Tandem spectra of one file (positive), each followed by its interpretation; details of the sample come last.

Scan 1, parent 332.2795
56.0500 (0.15)
71.0858 (0.02) = C5H11+
86.0601 (0.14) = C4H8NO+
104.0706 (1.00) = C4H10NO2+
122.0811 (0.14) = C4H12NO3+
314.2703 (0.05)
332.2809 (0.12) = C18H38NO4+ precursor
Identity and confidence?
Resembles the [M+H]+ spectrum of GABA-C14:0 (CCCCCCCCCCCCCC(=O)NCCCC(=O)O, m/z 314.2690); the precursor differs by +H2O. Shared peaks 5, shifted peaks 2. Ion formula C18H38NO4+. The link is tentative. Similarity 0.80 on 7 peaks. Retention time: 5.7 min.

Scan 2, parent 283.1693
85.0285 (0.15) = C4H5O2+
157.1014 (0.13) = C12H13+
171.1170 (0.12) = C13H15+
194.1092 (0.11) = C15H14+•
195.1169 (0.16) = C15H15+
209.1324 (1.00) = C16H17+
210.1403 (0.17) = C16H18+•
222.1405 (0.15) = C17H18+•
237.1640 (0.24) = C18H21+
283.1692 (0.62) = C19H23O2+ precursor
Identity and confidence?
The ion is C19H23O2+. (p = 0.99). Retention time: 6.0 min.

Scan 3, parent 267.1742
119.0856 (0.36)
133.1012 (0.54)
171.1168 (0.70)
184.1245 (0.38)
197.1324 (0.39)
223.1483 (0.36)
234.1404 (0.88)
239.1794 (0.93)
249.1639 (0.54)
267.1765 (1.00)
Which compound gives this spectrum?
Unassigned. Retention time: 5.9 min.

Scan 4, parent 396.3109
69.0702 (0.08) = C5H9+
81.0701 (0.10) = C6H9+
85.0286 (1.00) = C4H5O2+
95.0857 (0.19) = C7H11+
109.0646 (0.09) = C7H9O+
109.1012 (0.15) = C8H13+
207.2103 (0.11) = C15H27+
235.2065 (0.11) = C16H27O+
337.2377 (0.65) = C20H33O4+
396.3117 (0.49) = C23H42NO4+ precursor
What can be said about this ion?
[M+H]+ of CAR 16:2, C23H41NO4 (rule-based lipid annotation). Retention time: 6.1 min.

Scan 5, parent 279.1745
81.0700 (0.19) = C6H9+
121.1014 (0.20) = C9H13+
131.0853 (0.36) = C10H11+
133.1011 (0.29) = C10H13+
143.0854 (0.29) = C11H11+
145.1013 (0.18) = C11H13+
159.0804 (0.85) = C11H11O+
171.1167 (0.28) = C13H15+
237.1273 (0.18) = C17H17O+
279.1728 (1.00) = C20H23O+ precursor
What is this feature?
The ion is C20H23O+. (p = 0.99). Retention time: 6.0 min.

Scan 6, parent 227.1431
90.9767 (0.21)
143.0856 (0.08) = C11H11+
157.1008 (0.17) = C12H13+
171.1170 (0.18) = C13H15+
185.1323 (0.14) = C14H17+
194.1089 (0.16) = C15H14+•
199.1477 (0.16) = C15H19+
209.1325 (0.40) = C16H17+
212.1190 (0.12) = C15H16O+•
227.1432 (1.00) = C16H19O+ precursor
Identity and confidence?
The ion is C16H19O+. (p = 1.00). Retention time: 5.7 min.

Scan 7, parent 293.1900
81.0701 (0.22) = C6H9+
119.0854 (0.23) = C9H11+
133.1012 (1.00) = C10H13+
145.1011 (0.50) = C11H13+
147.0803 (0.24) = C10H11O+
171.1171 (0.30) = C13H15+
173.1323 (0.21) = C13H17+
219.1750 (0.30)
223.1482 (0.22) = C17H19+
293.1896 (0.33) = C21H25O+ precursor
What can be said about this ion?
Ion formula probably C21H25O+. (p = 0.84). Retention time: 6.2 min.

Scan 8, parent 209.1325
81.0700 (0.02) = C6H9+
95.0858 (0.02) = C7H11+
123.1167 (0.04)
150.0658 (0.03)
167.0856 (0.10) = C13H11+
179.0856 (0.15) = C14H11+
180.0937 (0.02)
181.1015 (0.05) = C14H13+
194.1090 (0.27) = C15H14+•
209.1327 (1.00) = C16H17+ precursor
Annotation?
The ion is C16H17+. (p = 0.99). Retention time: 6.0 min.

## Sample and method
Source given for the study: environmental samples
MS platform: Q Exactive
Preparation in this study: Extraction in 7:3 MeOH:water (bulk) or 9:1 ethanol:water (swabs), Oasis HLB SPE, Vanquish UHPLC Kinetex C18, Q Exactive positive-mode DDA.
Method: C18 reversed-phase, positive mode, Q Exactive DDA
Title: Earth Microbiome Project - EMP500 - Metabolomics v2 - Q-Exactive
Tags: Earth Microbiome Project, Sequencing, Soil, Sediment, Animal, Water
